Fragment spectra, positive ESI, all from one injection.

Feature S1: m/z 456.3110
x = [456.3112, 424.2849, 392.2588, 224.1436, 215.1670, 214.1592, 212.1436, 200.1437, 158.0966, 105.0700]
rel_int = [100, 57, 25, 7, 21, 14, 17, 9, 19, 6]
annotation = ["precursor", "C27H38NO3+ (CH4O lost)", "C26H34NO2+ (C2H8O2 lost)", "C16H18N+", "C15H21N+•", "C15H20N+", "C15H18N+", "C14H18N+", "C11H12N+", "C8H9+"]
-> Composition C28H42NO4+; not identified further. (p = 0.97). Retention 7.7 min.

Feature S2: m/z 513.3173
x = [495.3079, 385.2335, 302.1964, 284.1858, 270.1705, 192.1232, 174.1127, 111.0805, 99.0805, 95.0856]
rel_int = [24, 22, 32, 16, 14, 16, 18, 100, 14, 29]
annotation = ["C26H43N2O7+ (H2O lost)", "C19H33N2O6+", "C15H28NO5+", "C15H26NO4+", "C14H24NO4+", "C8H18NO4+", "C8H16NO3+", "C7H11O+", "C6H11O+", "C7H11+"]
-> Ion C26H45N2O8+, likely [M+H]+ of C26H44N2O8; structure open. (p = 0.86). Retention 7.9 min.

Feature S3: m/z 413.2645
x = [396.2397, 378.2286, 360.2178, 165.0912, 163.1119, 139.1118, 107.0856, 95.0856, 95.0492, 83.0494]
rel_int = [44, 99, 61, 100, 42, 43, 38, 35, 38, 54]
annotation = ["", "C21H32NO5+ (H2O + NH3 lost)", "C21H30NO4+ (2 H2O + NH3 lost)", "C10H13O2+", "C11H15O+", "C9H15O+", "C8H11+", "C7H11+", "C6H7O+", "C5H7O+"]
-> Composition C21H37N2O6+; not identified further. (p = 0.97). Retention 8.1 min.

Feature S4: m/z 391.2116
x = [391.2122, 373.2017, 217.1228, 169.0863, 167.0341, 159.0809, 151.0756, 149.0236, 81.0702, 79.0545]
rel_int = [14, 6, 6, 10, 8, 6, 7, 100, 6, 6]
annotation = ["precursor", "C22H29O5+ (H2O lost)", "C14H17O2+", "C9H13O3+", "C8H7O4+", "C11H11O+", "C9H11O2+", "C8H5O3+", "C6H9+", "C6H7+"]
-> Composition C22H31O6+; not identified further. (p = 1.00). Retention 8.3 min.

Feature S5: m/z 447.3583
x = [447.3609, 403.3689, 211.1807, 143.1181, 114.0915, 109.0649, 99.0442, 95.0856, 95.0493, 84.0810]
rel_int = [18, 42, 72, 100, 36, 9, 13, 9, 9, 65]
annotation = ["precursor", "C26H47N2O+ (CO2 lost)", "C12H23N2O+", "C7H15N2O+", "C6H12NO+", "C7H9O+", "C5H7O2+", "C7H11+", "C6H7O+", "C5H10N+"]
-> Ion C27H47N2O3+, likely [M+H]+ of C27H46N2O3; structure open. (p = 0.91). Retention 8.6 min.

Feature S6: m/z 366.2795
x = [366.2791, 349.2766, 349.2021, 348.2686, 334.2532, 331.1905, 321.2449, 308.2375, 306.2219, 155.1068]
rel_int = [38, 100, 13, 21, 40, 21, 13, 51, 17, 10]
annotation = ["precursor", "C25H35N+•", "", "C25H34N+ (H2O lost)", "C24H32N+ (CH4O lost)", "", "C23H31N+•", "C22H30N+ (C3H6O lost)", "C22H28N+ (C3H8O lost)", ""]
-> Ion C25H36NO+, likely [M+H]+ of C25H35NO; structure open. (p = 0.90). Retention 8.7 min.
Structure candidates for C25H35NO [M+H]+, most likely first: CC1=C2CC34CCC(C)C2(CC1)C3(C)CC#CCC1CCCC12C[N+]2([O-])C4 (in silico) 0.13 | none of these 0.87

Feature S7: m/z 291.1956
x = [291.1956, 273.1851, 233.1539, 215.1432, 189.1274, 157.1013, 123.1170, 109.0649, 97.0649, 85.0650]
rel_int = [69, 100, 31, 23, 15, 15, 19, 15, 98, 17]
annotation = ["precursor", "C18H25O2+ (H2O lost)", "", "C15H19O+ (C3H8O2 lost)", "C13H17O+", "C12H13+", "", "C7H9O+", "C6H9O+", "C5H9O+"]
-> Level 3: related to the [M+H]+ ion of Medrysone, CC(=O)C1CCC2C3CC(C)C4=CC(=O)CCC4(C)C3C(O)CC12C, with -C4H6 (-54.0470 Da). So [M+H]+ of C18H26O3. The formula is firmer than the structure. Retention 8.8 min.

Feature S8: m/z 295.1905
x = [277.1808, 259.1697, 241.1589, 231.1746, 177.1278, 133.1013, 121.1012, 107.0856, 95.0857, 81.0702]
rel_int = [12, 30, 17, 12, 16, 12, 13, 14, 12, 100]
annotation = ["C17H25O3+ (H2O lost)", "C17H23O2+ (2 H2O lost)", "C17H21O+ (3 H2O lost)", "C16H23O+ (CH2O2 + H2O lost)", "C12H17O+", "", "", "C8H11+", "C7H11+", "C6H9+"]
-> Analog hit: Verrucarol | CC1=CC2OC3CC(O)C(C)(C2(CO)CC1)C31CO1 | [M+H]+ | delta +28.0313 | +C2H4. That gives C17H26O4 ([M+H]+). The link is tentative. Retention 9.0 min.

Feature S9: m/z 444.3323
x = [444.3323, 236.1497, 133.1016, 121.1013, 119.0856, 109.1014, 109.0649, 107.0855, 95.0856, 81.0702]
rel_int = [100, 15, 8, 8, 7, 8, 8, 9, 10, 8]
annotation = ["precursor", "C10H22NO5+", "", "", "C9H11+", "C8H13+", "C7H9O+", "C8H11+", "C7H11+", "C6H9+"]
-> Lipid: LDGTS 14:1 (C24H45NO6, [M+H]+). Retention 9.1 min.

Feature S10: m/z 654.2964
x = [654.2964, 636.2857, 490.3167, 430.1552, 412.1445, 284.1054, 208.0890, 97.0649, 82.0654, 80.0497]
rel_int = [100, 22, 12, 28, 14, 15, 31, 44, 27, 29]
annotation = ["precursor", "C33H40ClFN7O3+ (H2O lost)", "C29H40N5O2+", "", "", "", "", "C6H9O+", "C5H8N+", ""]
-> Level 4: C33H41ClFN7O4 | [M+H]+. Retention 9.6 min.

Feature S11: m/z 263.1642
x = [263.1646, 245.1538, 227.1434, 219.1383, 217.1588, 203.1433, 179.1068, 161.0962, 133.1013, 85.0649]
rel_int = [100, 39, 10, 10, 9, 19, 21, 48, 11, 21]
annotation = ["precursor", "C16H21O2+ (H2O lost)", "C16H19O+ (2 H2O lost)", "", "C15H21O+ (CH2O2 lost)", "C14H19O+ (C2H4O2 lost)", "C11H15O2+ (C5H8O lost)", "C11H13O+", "", ""]
-> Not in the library, but it fragments like Zerumbone epoxide (CC1=CCCC2(C)OC2CC(C)(C)C=CC1=O) offset by +27.9949 = +CO. Ion C16H23O3+, neutral C16H22O3. Treat the relationship as a lead only. Retention 9.8 min.

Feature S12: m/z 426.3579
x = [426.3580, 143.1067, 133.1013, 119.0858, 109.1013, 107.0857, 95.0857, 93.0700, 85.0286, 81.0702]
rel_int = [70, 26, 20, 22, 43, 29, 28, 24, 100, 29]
annotation = ["precursor", "C8H15O2+", "", "C9H11+", "C8H13+", "C8H11+", "C7H11+", "C7H9+", "C4H5O2+", "C6H9+"]
-> Tentative composition C25H48NO4+. (p = 0.50). Retention 10.1 min.

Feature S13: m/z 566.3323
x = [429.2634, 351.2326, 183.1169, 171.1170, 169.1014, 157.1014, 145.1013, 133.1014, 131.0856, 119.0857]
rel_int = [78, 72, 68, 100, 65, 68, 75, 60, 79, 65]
annotation = ["C26H37O5+", "", "C14H15+", "C13H15+", "C13H13+", "C12H13+", "", "", "C10H11+", "C9H11+"]
-> Ion C30H48NO9+, likely [M+NH4]+ of C30H44O9; structure open. (p = 1.00). Retention 10.4 min.

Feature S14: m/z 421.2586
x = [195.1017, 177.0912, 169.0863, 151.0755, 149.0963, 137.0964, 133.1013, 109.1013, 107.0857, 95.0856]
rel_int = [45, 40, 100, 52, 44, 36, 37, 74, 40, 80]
annotation = ["C11H15O3+", "C11H13O2+", "C9H13O3+", "C9H11O2+", "C10H13O+", "C9H13O+", "", "C8H13+", "C8H11+", "C7H11+"]
-> Composition C24H37O6+; not identified further. (p = 1.00). Retention 10.4 min.

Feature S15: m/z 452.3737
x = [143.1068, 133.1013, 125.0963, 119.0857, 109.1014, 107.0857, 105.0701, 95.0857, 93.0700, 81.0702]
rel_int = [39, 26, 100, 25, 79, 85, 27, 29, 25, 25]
annotation = ["C8H15O2+", "", "C8H13O+", "C9H11+", "C8H13+", "C8H11+", "C8H9+", "C7H11+", "C7H9+", "C6H9+"]
-> Composition C27H50NO4+; not identified further. Likely class: Prenol lipids. (p = 0.99). Retention 10.4 min.

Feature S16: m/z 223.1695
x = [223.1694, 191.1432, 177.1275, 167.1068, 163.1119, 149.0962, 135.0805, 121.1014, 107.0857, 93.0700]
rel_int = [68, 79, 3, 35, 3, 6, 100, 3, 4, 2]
annotation = ["precursor", "C13H19O+ (CH4O lost)", "", "C10H15O2+ (C4H8 lost)", "", "C10H13O+ (C4H10O lost)", "C9H11O+ (C5H12O lost)", "", "", ""]
-> Composition C14H23O2+; not identified further. (p = 1.00). Retention 10.4 min.

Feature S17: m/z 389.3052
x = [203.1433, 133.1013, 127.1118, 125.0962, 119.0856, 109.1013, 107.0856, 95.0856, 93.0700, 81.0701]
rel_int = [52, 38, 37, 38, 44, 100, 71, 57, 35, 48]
annotation = ["C14H19O+", "", "C8H15O+", "C8H13O+", "C9H11+", "C8H13+", "C8H11+", "C7H11+", "C7H9+", "C6H9+"]
-> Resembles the [M+H]+ spectrum of FA 20:5 ethyl ester (m/z 331.2632); the precursor differs by +C3H6O. So [M+H]+ of C25H40O3. Treat the relationship as a lead only. Retention 10.5 min.

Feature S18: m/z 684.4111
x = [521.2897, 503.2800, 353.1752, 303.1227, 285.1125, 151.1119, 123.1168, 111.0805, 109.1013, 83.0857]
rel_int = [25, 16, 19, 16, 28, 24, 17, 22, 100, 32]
annotation = ["C32H41O6+", "", "C22H25O4+", "C17H19O5+", "C17H17O4+", "C10H15O+", "C9H15+", "C7H11O+", "C8H13+", "C6H11+"]
-> Ion C39H58NO9+, likely [M+NH4]+ of C39H54O9; structure open. (p = 0.97). Retention 10.6 min.

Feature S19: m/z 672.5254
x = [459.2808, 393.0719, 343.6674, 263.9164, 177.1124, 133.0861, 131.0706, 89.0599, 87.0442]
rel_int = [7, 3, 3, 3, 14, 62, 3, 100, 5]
annotation = ["C20H43O11+", "", "", "", "C8H17O4+", "", "", "C4H9O2+", "C4H7O2+"]
-> Ion C34H74NO11+, likely [M+NH4]+ of C34H70O11; structure open. (p = 0.92). Retention 11.0 min.
Structure candidates for C34H70O11 [M+NH4]+, most likely first: CCCCCCCCCCCCCCOCCOCCOCCOCCOCCOCCOCCOCCOCCOCCO 0.28 | CCCCCCCCCCCCC(C)OCCOCCOCCOCCOCCOCCOCCOCCOCCOCCO (in silico) 0.05 | none of these 0.67

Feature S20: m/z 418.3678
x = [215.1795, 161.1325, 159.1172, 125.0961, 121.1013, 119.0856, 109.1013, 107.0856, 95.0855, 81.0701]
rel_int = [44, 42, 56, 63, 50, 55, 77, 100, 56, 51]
annotation = ["C16H23+", "C12H17+", "C12H15+", "C8H13O+", "", "C9H11+", "C8H13+", "C8H11+", "C7H11+", "C6H9+"]
-> Composition C27H48NO2+; not identified further. (p = 0.99). Retention 11.1 min.

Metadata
Source given for the study: Ocean Environmental Samples
Instrument: Q Exactive
Method: Q Exactive
Study: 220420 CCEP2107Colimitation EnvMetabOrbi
Tags: Ocean
